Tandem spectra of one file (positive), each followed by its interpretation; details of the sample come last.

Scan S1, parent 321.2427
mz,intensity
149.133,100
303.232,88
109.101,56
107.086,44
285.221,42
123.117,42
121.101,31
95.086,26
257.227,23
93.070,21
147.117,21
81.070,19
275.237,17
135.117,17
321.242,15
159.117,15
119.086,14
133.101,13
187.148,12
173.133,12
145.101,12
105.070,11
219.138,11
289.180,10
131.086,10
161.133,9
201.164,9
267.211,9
Ion formula C20H33O3+; adduct and structure open. Retention time: 607 s.
Assigned peaks: 321.242 = C20H33O3+ (precursor); 303.232 = C20H31O2+; 285.221 = C20H29O+; 275.237 = C19H31O+; 267.211 = C20H27+; 257.227 = C19H29+; 219.138 = C14H19O2+; 201.164 = C15H21+; 187.148 = C14H19+; 173.133 = C13H17+; 161.133 = C12H17+; 159.117 = C12H15+; 149.133 = C11H17+; 147.117 = C11H15+; 135.117 = C10H15+; 131.086 = C10H11+; 123.117 = C9H15+; 119.086 = C9H11+; 109.101 = C8H13+; 107.086 = C8H11+; 105.070 = C8H9+; 95.086 = C7H11+; 93.070 = C7H9+; 81.070 = C6H9+

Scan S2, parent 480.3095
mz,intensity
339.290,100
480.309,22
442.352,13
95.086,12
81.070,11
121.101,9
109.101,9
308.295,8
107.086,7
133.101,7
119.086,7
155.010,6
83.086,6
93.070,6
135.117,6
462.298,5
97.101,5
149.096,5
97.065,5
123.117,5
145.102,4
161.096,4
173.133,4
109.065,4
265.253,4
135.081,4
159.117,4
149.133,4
Level 3: LPE 18:1 | C23H46NO7P | [M+H]+. Retention time: 608 s.
Assigned peaks: 480.309 = C23H47NO7P+ (precursor); 462.298 = C23H45NO6P+; 339.290 = C21H39O3+; 308.295 = C20H38NO+; 265.253 = C18H33O+; 173.133 = C13H17+; 161.096 = C11H13O+; 155.010 = C3H8O5P+; 149.096 = C10H13O+; 135.117 = C10H15+; 135.081 = C9H11O+; 123.117 = C9H15+; 119.086 = C9H11+; 109.101 = C8H13+; 109.065 = C7H9O+; 107.086 = C8H11+; 97.101 = C7H13+; 97.065 = C6H9O+; 95.086 = C7H11+; 93.070 = C7H9+; 83.086 = C6H11+; 81.070 = C6H9+

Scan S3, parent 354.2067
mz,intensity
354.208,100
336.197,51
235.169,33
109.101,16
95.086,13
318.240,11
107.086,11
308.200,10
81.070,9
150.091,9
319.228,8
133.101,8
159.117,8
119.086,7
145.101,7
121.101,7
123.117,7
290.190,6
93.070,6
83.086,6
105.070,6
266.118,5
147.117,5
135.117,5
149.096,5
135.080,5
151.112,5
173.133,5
Ion formula C22H28NO3+; adduct and structure open. Retention time: 608 s.
Assigned peaks: 354.208 = C22H28NO3+ (precursor); 336.197 = C22H26NO2+; 308.200 = C21H26NO+; 290.190 = C21H24N+; 266.118 = C17H16NO2+; 235.169 = C15H23O2+; 173.133 = C13H17+; 159.117 = C12H15+; 151.112 = C10H15O+; 150.091 = C9H12NO+; 149.096 = C10H13O+; 147.117 = C11H15+; 135.117 = C10H15+; 135.080 = C9H11O+; 123.117 = C9H15+; 119.086 = C9H11+; 109.101 = C8H13+; 107.086 = C8H11+; 105.070 = C8H9+; 95.086 = C7H11+; 93.070 = C7H9+; 83.086 = C6H11+; 81.070 = C6H9+

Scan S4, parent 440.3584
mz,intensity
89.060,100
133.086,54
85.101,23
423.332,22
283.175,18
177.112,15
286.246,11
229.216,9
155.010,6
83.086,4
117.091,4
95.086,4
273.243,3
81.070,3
Likely formula C22H46O7 ([M+NH4]+, ion C22H50NO7+). Likely class: Organooxygen compounds. Retention time: 612 s.
Assigned peaks: 423.332 = C22H47O7+; 283.175 = C12H27O7+; 229.216 = C14H29O2+; 177.112 = C8H17O4+; 89.060 = C4H9O2+; 85.101 = C6H13+
Ranked candidates for C22H46O7 [M+NH4]+: CCCCCCCCCCOCCOCCOCCOCCOCCOCCO 44%; CC(C)CCCCCCCOCCOCCOCCOCCOCCOCCO 5%; other 51%

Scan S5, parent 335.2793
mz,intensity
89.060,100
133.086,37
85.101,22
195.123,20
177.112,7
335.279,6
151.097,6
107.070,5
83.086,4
Likely formula C18H38O5 ([M+H]+, ion C18H39O5+). Likely class: Organooxygen compounds. Retention time: 613 s.
Assigned peaks: 335.279 = C18H39O5+ (precursor); 195.123 = C8H19O5+; 151.097 = C6H15O4+; 107.070 = C4H11O3+; 85.101 = C6H13+
Ranked candidates for C18H38O5 [M+H]+: 2-[2-[2-(2-decoxyethoxy)ethoxy]ethoxy]ethanol, CCCCCCCCCCOCCOCCOCCOCCO 30%; 2-[2-[2-[2-(3-methylnonoxy)ethoxy]ethoxy]ethoxy]ethanol, CCCCCCC(C)CCOCCOCCOCCOCCO 7%; 2-[2-[2-[2-(8-methylnonoxy)ethoxy]ethoxy]ethoxy]ethanol, CC(C)CCCCCCCOCCOCCOCCOCCO 6%; 2-[2-[2-[2-(7-methylnonoxy)ethoxy]ethoxy]ethoxy]ethanol, CCC(C)CCCCCCOCCOCCOCCOCCO 3%; other 54%

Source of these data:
Source given for the study: Ocean Environmental Samples
Acquired on: Q Exactive
This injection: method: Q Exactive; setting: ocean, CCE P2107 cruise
Title: 220420 CCEP2107JA EnvMetabOrbi
Repository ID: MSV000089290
